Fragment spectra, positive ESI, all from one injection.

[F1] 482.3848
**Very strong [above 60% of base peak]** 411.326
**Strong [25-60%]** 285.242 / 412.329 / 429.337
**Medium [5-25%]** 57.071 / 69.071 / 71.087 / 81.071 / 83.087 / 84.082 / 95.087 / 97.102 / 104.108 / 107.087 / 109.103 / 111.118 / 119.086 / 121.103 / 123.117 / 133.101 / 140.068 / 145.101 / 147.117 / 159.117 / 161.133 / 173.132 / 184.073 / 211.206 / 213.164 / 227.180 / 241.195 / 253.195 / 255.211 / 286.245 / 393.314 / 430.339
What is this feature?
C28H52NO5+; most likely C28H48O5 as [M+NH4]+. No structure assigned. Likely class: Steroids and steroid derivatives. Observed at 304 s.
Peak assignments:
m/z 429.337 C28H45O3+ (2 H2O + NH3 lost)
m/z 411.326 C28H43O2+ (H9NO3 lost)
m/z 393.314 C28H41O+ (H11NO4 lost)
m/z 285.242 C17H33O3+
m/z 255.211 C19H27+
m/z 253.195 C19H25+
m/z 241.195 C18H25+
m/z 227.180 C17H23+
m/z 213.164 C16H21+
m/z 211.206 C14H27O+
m/z 173.132 C13H17+
m/z 161.133 C12H17+
m/z 159.117 C12H15+
m/z 147.117 C11H15+
m/z 145.101 C11H13+
m/z 133.101 C10H13+
m/z 123.117 C9H15+
m/z 119.086 C9H11+
Candidates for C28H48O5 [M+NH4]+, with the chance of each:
CC(CCC(C)C1CCC2C3C(O)CC4CC(O)CCC4(C)C3CC(O)C12C)C(C)C(=O)O (0.07)
CC(CCCC(C)C1CCC2C3C(O)CC4CC(O)CCC4(C)C3CC(O)C12C)CC(=O)O (0.03)
not listed (0.90)

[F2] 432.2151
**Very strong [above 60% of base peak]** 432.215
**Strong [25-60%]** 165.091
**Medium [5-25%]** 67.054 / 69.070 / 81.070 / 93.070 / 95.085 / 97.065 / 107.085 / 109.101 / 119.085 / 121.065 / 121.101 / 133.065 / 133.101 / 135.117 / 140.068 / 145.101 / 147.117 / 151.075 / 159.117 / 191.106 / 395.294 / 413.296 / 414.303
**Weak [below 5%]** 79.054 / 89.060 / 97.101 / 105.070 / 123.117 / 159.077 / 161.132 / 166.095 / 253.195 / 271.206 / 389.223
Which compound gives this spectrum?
Ion formula C25H31NNaO4+; adduct and structure open. Another ion of the same compound would help confirm this. Observed at 307 s.
Peak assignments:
m/z 432.215 C25H31NNaO4+ precursor
m/z 271.206 C19H27O+
m/z 253.195 C19H25+
m/z 191.106 C12H15O2+
m/z 165.091 C10H13O2+
m/z 161.132 C12H17+
m/z 159.117 C12H15+
m/z 151.075 C9H11O2+
m/z 147.117 C11H15+
m/z 145.101 C11H13+
m/z 140.068 C5H11NNaO2+
m/z 135.117 C10H15+
m/z 133.101 C10H13+
m/z 133.065 C9H9O+
m/z 123.117 C9H15+
m/z 121.101 C9H13+
m/z 121.065 C8H9O+
m/z 119.085 C9H11+
m/z 109.101 C8H13+
m/z 107.085 C8H11+
m/z 105.070 C8H9+
m/z 97.101 C7H13+
m/z 97.065 C6H9O+
m/z 95.085 C7H11+
m/z 93.070 C7H9+
m/z 81.070 C6H9+
m/z 79.054 C6H7+
m/z 69.070 C5H9+
m/z 67.054 C5H7+

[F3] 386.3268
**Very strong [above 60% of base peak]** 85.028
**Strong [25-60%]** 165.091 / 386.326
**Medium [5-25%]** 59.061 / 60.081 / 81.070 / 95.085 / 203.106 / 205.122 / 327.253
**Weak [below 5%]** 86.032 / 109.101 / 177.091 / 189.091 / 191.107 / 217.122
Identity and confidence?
Lipid: CAR 15:0 (C22H43NO4, [M+H]+). Branching and the place of the chain on the backbone are not determined. Observed at 309 s.
Peak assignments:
m/z 386.326 C22H44NO4+ precursor
m/z 327.253 C19H35O4+ (C3H9N lost)
m/z 205.122 C13H17O2+
m/z 191.107 C12H15O2+
m/z 165.091 C10H13O2+
m/z 109.101 C8H13+
m/z 95.085 C7H11+
m/z 85.028 C4H5O2+
m/z 81.070 C6H9+
m/z 60.081 C3H10N+

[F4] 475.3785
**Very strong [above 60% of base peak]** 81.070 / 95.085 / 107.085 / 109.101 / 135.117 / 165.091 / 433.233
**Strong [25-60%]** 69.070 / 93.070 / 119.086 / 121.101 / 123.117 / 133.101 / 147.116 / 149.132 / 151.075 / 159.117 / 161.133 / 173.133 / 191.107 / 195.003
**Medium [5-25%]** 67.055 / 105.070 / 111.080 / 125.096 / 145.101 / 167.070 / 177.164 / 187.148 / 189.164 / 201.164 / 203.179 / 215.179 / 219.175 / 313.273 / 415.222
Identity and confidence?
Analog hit: Protopanaxadiol | CC(C)=CCCC(C)(O)C1CCC2(C)C1C(O)CC1C3(C)CCC(O)C(C)(C)C3CCC12C | [M+H-H2O]+ | delta +31.9898 | +O2. Ion formula C30H51O4+. The link is tentative. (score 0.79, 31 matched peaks). Observed at 309 s.
Peak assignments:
m/z 215.179 C16H23+
m/z 203.179 C15H23+
m/z 201.164 C15H21+
m/z 191.107 C12H15O2+
m/z 189.164 C14H21+
m/z 187.148 C14H19+
m/z 177.164 C13H21+
m/z 173.133 C13H17+
m/z 165.091 C10H13O2+
m/z 161.133 C12H17+
m/z 159.117 C12H15+
m/z 151.075 C9H11O2+
m/z 149.132 C11H17+
m/z 147.116 C11H15+
m/z 145.101 C11H13+
m/z 135.117 C10H15+
m/z 133.101 C10H13+
m/z 123.117 C9H15+
m/z 121.101 C9H13+
m/z 119.086 C9H11+
m/z 111.080 C7H11O+
m/z 109.101 C8H13+
m/z 107.085 C8H11+
m/z 105.070 C8H9+
m/z 95.085 C7H11+
m/z 93.070 C7H9+
m/z 81.070 C6H9+
m/z 69.070 C5H9+
m/z 67.055 C5H7+

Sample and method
Source: Mus musculus
Acquired on: Q Exactive
Study design: Untargeted metabolomics of mice exposed to sleep disruption.
Preparation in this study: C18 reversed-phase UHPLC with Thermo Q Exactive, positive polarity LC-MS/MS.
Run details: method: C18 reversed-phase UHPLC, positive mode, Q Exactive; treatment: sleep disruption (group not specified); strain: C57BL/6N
Data set: ONR MouseStudy
